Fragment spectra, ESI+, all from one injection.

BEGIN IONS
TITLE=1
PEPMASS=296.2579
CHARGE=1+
279.231 100 C18H31O2+ loss of NH3
127.112 64 C8H15O+
135.117 30 C10H15+
261.221 27 C18H29O+ loss of H2O + NH3
169.122 27 C10H17O2+
109.101 25 C8H13+
296.258 22 precursor
153.127 15 C10H17O+
119.085 12 C9H11+
95.085 11 C7H11+
END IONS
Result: The ion is C18H34NO2+. Estimated probability 0.98. Retention time: 5.8 min.

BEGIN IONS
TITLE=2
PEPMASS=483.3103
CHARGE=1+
483.308 100 precursor
465.299 91 C30H41O4+ loss of H2O
447.289 56 C30H39O3+ loss of 2 H2O
225.075 30 C11H13O5+
415.247 29 C25H35O5+ loss of C5H8
409.237 27 C26H33O4+ loss of C4H10O
135.117 23 C10H15+
293.137 22 C16H21O5+
395.257 18 C26H35O3+ loss of C4H8O2
387.253 17 C24H35O4+ loss of C6H8O
END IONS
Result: The ion is C30H43O5+. Estimated probability 0.98. Retention time: 5.8 min.

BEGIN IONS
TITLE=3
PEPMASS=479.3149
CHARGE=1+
479.315 100 precursor
461.305 68 C31H41O3+ loss of H2O
135.117 33 C10H15+
395.258 31 C26H35O3+ loss of C5H8O
133.101 27 C10H13+
357.206 25 C22H29O4+
377.246 20 C26H33O2+
419.258 18 C28H35O3+ loss of C3H8O
339.195 15 C22H27O3+
149.132 15 C11H17+
END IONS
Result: Best ion formula, uncertain: C31H43O4+. Another ion of the same compound would help confirm this. Estimated probability 0.84. Retention time: 5.9 min.

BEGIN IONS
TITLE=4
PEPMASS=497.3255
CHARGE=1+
479.315 100 C31H43O4+ loss of H2O
497.328 76 precursor
461.305 55 C31H41O3+ loss of 2 H2O
239.091 47 C12H15O5+
395.257 45 C26H35O3+
133.101 42 C10H13+
147.080 36 C10H11O+
135.117 32 C10H15+
411.252 32 C26H35O4+ loss of C5H10O
355.190 32 C22H27O4+
END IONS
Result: The ion is C31H45O5+. Estimated probability 0.98. Retention time: 5.9 min.

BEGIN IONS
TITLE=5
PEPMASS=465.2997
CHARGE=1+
465.300 100 precursor
447.289 77 C30H39O3+ loss of H2O
307.153 30
135.117 29 C10H15+
395.258 23 C26H35O3+ loss of C4H6O
343.190 21 C21H27O4+
325.252 17 C23H33O+
133.101 17 C10H13+
429.279 16 C30H37O2+ loss of 2 H2O
377.246 15 C26H33O2+ loss of C4H8O2
END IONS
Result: The ion is C30H41O4+. Estimated probability 0.92. Retention time: 5.9 min.

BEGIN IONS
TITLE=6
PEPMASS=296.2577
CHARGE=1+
279.231 100 C18H31O2+ loss of NH3
127.112 54 C8H15O+
135.117 28 C10H15+
261.221 27 C18H29O+ loss of H2O + NH3
296.258 23 precursor
169.122 21 C10H17O2+
109.101 19 C8H13+
153.127 16 C10H17O+
141.127 15 C9H17O+
121.101 11 C9H13+
END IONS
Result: The ion is C18H34NO2+. Estimated probability 0.98. Retention time: 6.0 min.

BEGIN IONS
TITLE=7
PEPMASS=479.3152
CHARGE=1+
479.315 100 precursor
461.304 84 C31H41O3+ loss of H2O
135.117 38 C10H15+
395.257 36 C26H35O3+ loss of C5H8O
133.101 36 C10H13+
357.206 31 C22H29O4+
377.245 22
419.257 22 C28H35O3+ loss of C3H8O
339.195 21 C22H27O3+
149.132 19 C11H17+
END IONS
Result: Best ion formula, uncertain: C31H43O4+. Another ion of the same compound would help confirm this. Estimated probability 0.89. Retention time: 6.0 min.

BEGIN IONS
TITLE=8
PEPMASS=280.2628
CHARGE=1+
280.263 100 precursor
263.237 86 C18H31O+ loss of NH3
245.226 67 C18H29+ loss of H2O + NH3
95.085 16 C7H11+
109.101 16 C8H13+
123.117 12 C9H15+
149.132 10 C11H17+
165.164 10 C12H21+
147.117 9 C11H15+
135.117 9 C10H15+
END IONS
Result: The ion is C18H34NO+. Estimated probability 0.99. Retention time: 6.0 min.

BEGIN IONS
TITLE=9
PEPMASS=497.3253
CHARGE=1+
479.315 100 C31H43O4+ loss of H2O
497.327 79 precursor
461.305 38 C31H41O3+ loss of 2 H2O
239.091 23 C12H15O5+
133.101 21 C10H13+
423.253 21 C27H35O4+ loss of C4H10O
395.257 21 C26H35O3+
411.252 17 C26H35O4+ loss of C5H10O
307.153 17 C17H23O5+
135.117 14 C10H15+
END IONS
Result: The ion is C31H45O5+. Estimated probability 0.98. Retention time: 6.0 min.

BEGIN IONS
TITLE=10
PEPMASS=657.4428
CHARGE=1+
196.133 100 C11H18NO2+
214.144 60 C11H20NO3+
527.332 35 C27H47N2O8+
427.279 20 C22H39N2O6+
314.196 12
640.415 11 C33H58N3O9+ loss of NH3
186.148 6
414.247 4
293.138 2
499.337 2
END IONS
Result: Formula C33H57N3O9, ion [M+NH4]+. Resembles Enniatin B (CC(C)C1OC(=O)C(C(C)C)N(C)C(=O)C(C(C)C)OC(=O)C(C(C)C)N(C)C(=O)C(C(C)C)OC(=O)C(C(C)C)N(C)C1=O) but not peak for peak; possibly an isomer. Retention time: 6.1 min.

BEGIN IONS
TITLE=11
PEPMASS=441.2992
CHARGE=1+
195.138 100 C12H19O2+
151.148 24 C11H19+
109.101 21 C8H13+
149.132 18 C11H17+
139.075 16 C8H11O2+
367.225 15 C24H31O3+ loss of C4H10O
167.143 13 C11H19O+
423.286 13
311.164 7 C20H23O3+
317.139 6
END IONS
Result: The ion is C28H41O4+. Estimated probability 0.98. Retention time: 6.1 min.

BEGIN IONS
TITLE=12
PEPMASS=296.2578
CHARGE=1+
279.231 100 C18H31O2+ loss of NH3
141.127 57 C9H17O+
261.221 34 C18H29O+ loss of H2O + NH3
153.127 29 C10H17O+
121.101 29 C9H13+
296.258 25 precursor
123.117 19 C9H15+
251.237 19 C17H31O+ loss of CH3NO
135.117 18 C10H15+
233.226 17 C17H29+ loss of CH5NO2
END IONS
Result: The ion is C18H34NO2+. Estimated probability 1.00. Retention time: 6.1 min.

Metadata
Source given for the study: soil microbial community
MS platform: LTQ Orbitrap Velos Pro
Study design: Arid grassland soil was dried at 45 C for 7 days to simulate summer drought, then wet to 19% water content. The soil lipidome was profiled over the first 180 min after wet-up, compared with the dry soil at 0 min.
Time: 20 min after wet-up
Treatment: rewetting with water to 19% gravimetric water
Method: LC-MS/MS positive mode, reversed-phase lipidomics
Material: arid grassland soil
Study: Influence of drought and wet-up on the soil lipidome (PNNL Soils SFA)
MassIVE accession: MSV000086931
